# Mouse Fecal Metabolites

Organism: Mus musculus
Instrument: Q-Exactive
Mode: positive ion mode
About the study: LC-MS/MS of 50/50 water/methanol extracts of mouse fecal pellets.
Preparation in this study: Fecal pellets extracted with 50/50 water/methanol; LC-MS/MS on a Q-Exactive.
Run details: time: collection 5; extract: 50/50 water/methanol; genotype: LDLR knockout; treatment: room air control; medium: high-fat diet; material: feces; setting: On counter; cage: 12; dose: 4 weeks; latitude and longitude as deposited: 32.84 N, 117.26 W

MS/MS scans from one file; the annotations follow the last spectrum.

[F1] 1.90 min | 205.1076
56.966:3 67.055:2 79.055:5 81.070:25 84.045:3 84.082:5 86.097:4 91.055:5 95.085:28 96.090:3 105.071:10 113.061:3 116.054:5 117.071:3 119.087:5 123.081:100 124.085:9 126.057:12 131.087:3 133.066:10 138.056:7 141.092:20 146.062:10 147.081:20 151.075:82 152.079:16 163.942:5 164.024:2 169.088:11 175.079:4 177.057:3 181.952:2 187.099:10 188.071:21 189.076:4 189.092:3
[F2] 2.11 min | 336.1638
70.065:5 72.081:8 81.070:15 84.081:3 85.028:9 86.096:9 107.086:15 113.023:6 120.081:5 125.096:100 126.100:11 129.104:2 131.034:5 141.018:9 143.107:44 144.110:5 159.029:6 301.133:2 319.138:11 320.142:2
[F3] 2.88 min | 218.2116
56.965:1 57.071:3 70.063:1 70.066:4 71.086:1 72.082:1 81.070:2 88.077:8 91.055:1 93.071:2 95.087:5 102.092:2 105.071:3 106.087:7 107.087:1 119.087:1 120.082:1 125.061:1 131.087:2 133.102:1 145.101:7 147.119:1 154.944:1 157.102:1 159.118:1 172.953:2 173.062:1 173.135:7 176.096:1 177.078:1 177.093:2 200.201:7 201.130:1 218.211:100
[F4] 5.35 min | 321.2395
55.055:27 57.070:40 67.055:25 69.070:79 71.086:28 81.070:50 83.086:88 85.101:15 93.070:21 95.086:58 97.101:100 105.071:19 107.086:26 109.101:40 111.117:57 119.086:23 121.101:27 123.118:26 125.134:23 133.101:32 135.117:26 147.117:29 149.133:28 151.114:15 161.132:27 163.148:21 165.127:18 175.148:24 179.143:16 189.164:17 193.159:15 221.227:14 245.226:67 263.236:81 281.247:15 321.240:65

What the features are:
F1 (205.1076): C9H17O5+; most likely C9H16O5 as [M+H]+. No structure assigned.
Candidates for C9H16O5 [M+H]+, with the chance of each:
  4-hydroxynonanedioic acid, O=C(O)CCCCC(O)CCC(=O)O 14%
  3-hydroxynonanedioic acid, O=C(O)CCCCCC(O)CC(=O)O (in silico) 3%
  something else 83%
Assigned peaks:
  79.055 C6H7+
  81.070 C6H9+
  91.055 C7H7+
  95.085 C7H11+
  105.071 C8H9+
  123.081 C8H11O+
  141.092 C8H13O2+
  151.075 C9H11O2+
F2 (336.1638): C14H26NO8+; most likely C14H22O8 as [M+NH4]+. No structure assigned. (p = 0.97).
Assigned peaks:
  81.070 C6H9+
  85.028 C4H5O2+
  107.086 C8H11+
  113.023 C5H5O3+
  125.096 C8H13O+
  131.034 C5H7O4+
  141.018 C6H5O4+
  143.107 C8H15O2+
  159.029 C6H7O5+
  319.138 C14H23O8+
F3 (218.2116): The ion is C12H28NO2+.
Assigned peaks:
  57.071 C4H9+
  71.086 C5H11+
  81.070 C6H9+
  93.071 C7H9+
  95.087 C7H11+
  107.087 C8H11+
  200.201 C12H26NO+
  218.211 C12H28NO2+ precursor
F4 (321.2395): The ion is C18H34NaO3+. This ion alone may not settle the call. (p = 0.97).
Assigned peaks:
  55.055 C4H7+
  57.070 C4H9+
  67.055 C5H7+
  69.070 C5H9+
  71.086 C5H11+
  81.070 C6H9+
  83.086 C6H11+
  85.101 C6H13+
  93.070 C7H9+
  95.086 C7H11+
  97.101 C7H13+
  105.071 C8H9+
  107.086 C8H11+
  109.101 C8H13+
  111.117 C8H15+
  119.086 C9H11+
  121.101 C9H13+
  133.101 C10H13+
  135.117 C10H15+
  147.117 C11H15+
  149.133 C11H17+
  161.132 C12H17+
  163.148 C12H19+
  165.127 C11H17O+
  175.148 C13H19+
  179.143 C12H19O+
  193.159 C13H21O+
  221.227 C16H29+
  321.240 C18H34NaO3+ precursor
